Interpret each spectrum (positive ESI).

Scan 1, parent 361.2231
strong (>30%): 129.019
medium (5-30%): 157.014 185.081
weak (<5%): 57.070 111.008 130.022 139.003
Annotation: Putatively Tributyl citrate (C18H32O7, [M+H]+): CCCCOC(=O)CC(O)(CC(=O)OCCCC)C(=O)OCCCC. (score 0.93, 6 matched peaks). Retention time: 422 s. Energy setting: 30.
Assigned peaks: 57.070 C4H9+ (piece *CCCC) | 111.008 C5H3O3+ | 129.019 C5H5O4+ | 157.014 C6H5O5+ | 185.081 C9H13O4+ loss of C9H20O3

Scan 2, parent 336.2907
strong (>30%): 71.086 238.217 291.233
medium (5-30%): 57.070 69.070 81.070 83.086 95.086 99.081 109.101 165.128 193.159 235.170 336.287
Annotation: C21H38NO2+; most likely C21H37NO2 as [M+H]+. No structure assigned. Estimated probability 0.71. Retention time: 449 s. Energy setting: 30.
Assigned peaks: 57.070 C4H9+ | 69.070 C5H9+ | 71.086 C5H11+ | 81.070 C6H9+ | 83.086 C6H11+ | 95.086 C7H11+ | 99.081 C6H11O+ | 109.101 C8H13+ | 165.128 C11H17O+ loss of C10H21NO | 193.159 C13H21O+ loss of C8H17NO | 235.170 C15H23O2+ loss of C6H15N | 238.217 C15H28NO+ loss of C6H10O | 291.233 C19H31O2+ loss of C2H7N | 336.287 C21H38NO2+ precursor

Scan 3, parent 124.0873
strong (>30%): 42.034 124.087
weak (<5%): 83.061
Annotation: C6H10N3+; most likely C6H9N3 as [M+H]+. No structure assigned. Estimated probability 0.92. Retention time: 431 s. Energy setting: 30.
Assigned peaks: 42.034 C2H4N+ loss of C4H6N2 | 83.061 C4H7N2+ loss of C2H3N | 124.087 C6H10N3+ precursor
Structure candidates for C6H9N3 [M+H]+, most likely first: 2,4,6-trimethyl-1,3,5-triazine, Cc1nc(C)nc(C)n1, p=43% | 3,3'-Iminobispropanenitrile, N#CCCNCCC#N, p=10% | 2,5-dimethylpyrimidin-4-amine, Cc1ncc(C)c(N)n1, p=3% | not listed, p=44%

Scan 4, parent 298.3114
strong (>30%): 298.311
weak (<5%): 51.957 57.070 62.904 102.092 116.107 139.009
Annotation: C19H40NO+; most likely C19H39NO as [M+H]+. No structure assigned. Estimated probability 0.94. Retention time: 424 s. Energy setting: 30.
Assigned peaks: 57.070 C4H9+ | 102.092 C5H12NO+ loss of C14H28 | 116.107 C6H14NO+ loss of C13H26 | 298.311 C19H40NO+ precursor

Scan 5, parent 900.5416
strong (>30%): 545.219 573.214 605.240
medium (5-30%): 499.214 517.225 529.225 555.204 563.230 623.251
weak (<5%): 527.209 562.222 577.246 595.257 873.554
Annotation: Not annotated. Retention time: 425 s. Energy setting: 30.

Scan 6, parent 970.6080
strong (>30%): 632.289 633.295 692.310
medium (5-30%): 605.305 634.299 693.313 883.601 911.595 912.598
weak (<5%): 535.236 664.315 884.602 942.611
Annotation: Unassigned. Retention time: 449 s. Energy setting: 30.

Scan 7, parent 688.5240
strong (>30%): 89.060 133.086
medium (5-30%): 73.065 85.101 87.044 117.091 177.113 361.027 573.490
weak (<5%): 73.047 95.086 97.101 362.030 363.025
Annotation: C34H74NO12+; most likely C34H70O12 as [M+NH4]+. No structure assigned. Class: Organooxygen compounds. Estimated probability 0.94. Retention time: 436 s. Energy setting: 30.
Assigned peaks: 73.065 C4H9O+ | 85.101 C6H13+ | 87.044 C4H7O2+ | 89.060 C4H9O2+ | 97.101 C7H13+ | 117.091 C6H13O2+ | 133.086 C6H13O3+ | 177.113 C8H17O4+
Structure candidates for C34H70O12 [M+NH4]+, most likely first: CCCCCCCCCCCCOCCOCCOCCOCCOCCOCCOCCOCCOCCOCCOCCO, p=50% | not listed, p=50%

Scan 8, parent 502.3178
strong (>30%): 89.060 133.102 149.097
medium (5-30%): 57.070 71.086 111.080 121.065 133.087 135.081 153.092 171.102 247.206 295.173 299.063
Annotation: The ion is C29H44NO6+. Estimated probability 0.97. Retention time: 423 s. Energy setting: 30.
Assigned peaks: 57.070 C4H9+ | 71.086 C5H11+ | 111.080 C7H11O+ | 121.065 C8H9O+ | 133.102 C10H13+ | 135.081 C9H11O+ | 149.097 C10H13O+ | 153.092 C9H13O2+ | 171.102 C9H15O3+ | 247.206 C17H27O+

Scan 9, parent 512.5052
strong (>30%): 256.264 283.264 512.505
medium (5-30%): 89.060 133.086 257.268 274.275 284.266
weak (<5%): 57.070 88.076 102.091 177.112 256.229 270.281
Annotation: The ion is C32H66NO3+. Estimated probability 0.99. Retention time: 448 s. Energy setting: 30.
Assigned peaks: 88.076 C4H10NO+ | 256.264 C16H34NO+ | 270.281 C17H36NO+ | 274.275 C16H36NO2+ | 283.264 C18H35O2+ | 512.505 C32H66NO3+ precursor

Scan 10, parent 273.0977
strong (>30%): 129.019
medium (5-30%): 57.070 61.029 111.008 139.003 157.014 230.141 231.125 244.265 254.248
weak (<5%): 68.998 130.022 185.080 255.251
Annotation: The ion is C12H17O7+. Estimated probability 0.99. Retention time: 422 s. Energy setting: 30.
Assigned peaks: 57.070 C4H9+ | 61.029 C2H5O2+ | 68.998 C3HO2+ | 111.008 C5H3O3+ loss of C7H14O4 | 129.019 C5H5O4+ loss of C7H12O3 | 157.014 C6H5O5+ loss of C6H12O2

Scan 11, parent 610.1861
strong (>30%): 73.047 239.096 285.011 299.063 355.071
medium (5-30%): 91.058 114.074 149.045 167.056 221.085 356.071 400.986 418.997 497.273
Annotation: Unassigned. Retention time: 444 s. Energy setting: 30.

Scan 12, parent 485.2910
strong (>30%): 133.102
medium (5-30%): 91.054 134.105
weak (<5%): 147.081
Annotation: [M+H]+ of C29H40O6; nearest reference CCCc1ccc(C2OC(C(O)CO)C3OC(c4ccc(CCC)cc4)OC(CCC)C3O2)cc1, or a close isomer. Retention time: 424 s. Energy setting: 30.
Assigned peaks: 91.054 C7H7+ | 133.102 C10H13+ | 147.081 C10H11O+

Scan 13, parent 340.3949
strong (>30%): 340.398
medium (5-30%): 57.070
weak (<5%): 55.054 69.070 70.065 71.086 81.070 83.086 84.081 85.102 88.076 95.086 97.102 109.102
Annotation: Unassigned. Retention time: 442 s. Energy setting: 30.

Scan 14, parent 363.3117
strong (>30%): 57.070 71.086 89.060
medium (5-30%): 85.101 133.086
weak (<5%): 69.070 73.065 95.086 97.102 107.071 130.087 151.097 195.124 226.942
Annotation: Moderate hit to 3,6,9,12-Tetraoxatetracosan-1-ol, CCCCCCCCCCCCOCCOCCOCCOCCO; C20H42O5 as [M+H]+. The formula is firmer than the structure. Chain isomers are possible. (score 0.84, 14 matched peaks). Retention time: 442 s. Energy setting: 30.
Assigned peaks: 57.070 C4H9+ | 69.070 C5H9+ | 71.086 C5H11+ | 73.065 C4H9O+ | 85.101 C6H13+ | 97.102 C7H13+ | 107.071 C4H11O3+ | 151.097 C6H15O4+ | 195.124 C8H19O5+ loss of C12H24

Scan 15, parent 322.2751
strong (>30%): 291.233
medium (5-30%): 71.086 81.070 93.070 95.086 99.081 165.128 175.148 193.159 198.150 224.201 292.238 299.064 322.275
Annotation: C20H36NO2+; most likely C20H35NO2 as [M+H]+. No structure assigned. Estimated probability 0.90. Retention time: 436 s. Energy setting: 30.
Assigned peaks: 71.086 C5H11+ | 81.070 C6H9+ | 93.070 C7H9+ | 95.086 C7H11+ | 99.081 C6H11O+ | 165.128 C11H17O+ loss of C9H19NO | 175.148 C13H19+ loss of C7H17NO2 | 193.159 C13H21O+ loss of C7H15NO | 198.150 C11H20NO2+ loss of C9H16 | 224.201 C14H26NO+ loss of C6H10O | 291.233 C19H31O2+ loss of CH5N | 322.275 C20H36NO2+ precursor
Structure candidates for C20H35NO2 [M+H]+, most likely first: CCCCCc1cc(C)c(CCCCCCCCC(=O)NC)o1 (in silico), p=10% | not listed, p=90%

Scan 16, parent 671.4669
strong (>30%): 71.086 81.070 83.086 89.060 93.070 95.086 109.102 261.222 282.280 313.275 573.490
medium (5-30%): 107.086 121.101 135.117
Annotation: [M+H]+ of PA 34:3, C37H67O8P. Estimated probability 0.90. Retention time: 422 s. Energy setting: 30.
Assigned peaks: 71.086 C5H11+ | 81.070 C6H9+ | 83.086 C6H11+ | 93.070 C7H9+ | 95.086 C7H11+ | 107.086 C8H11+ | 109.102 C8H13+ | 121.101 C9H13+ | 135.117 C10H15+ | 261.222 C18H29O+ | 313.275 C19H37O3+ | 573.490 C37H65O4+ loss of H3PO4

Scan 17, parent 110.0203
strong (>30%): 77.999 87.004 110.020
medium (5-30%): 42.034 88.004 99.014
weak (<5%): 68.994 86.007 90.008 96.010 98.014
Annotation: Not annotated. Retention time: 444 s. Energy setting: 30.

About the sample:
Instrument: Thermo Orbitrap Exploris 120
Study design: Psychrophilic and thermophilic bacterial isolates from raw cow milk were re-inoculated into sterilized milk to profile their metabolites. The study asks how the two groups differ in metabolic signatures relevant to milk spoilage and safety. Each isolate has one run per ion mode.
Method: positive ion mode
Group: thermophile
Strain: isolate FR1
Treatment: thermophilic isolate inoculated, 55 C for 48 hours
Material: sterilized milk culture
Dataset: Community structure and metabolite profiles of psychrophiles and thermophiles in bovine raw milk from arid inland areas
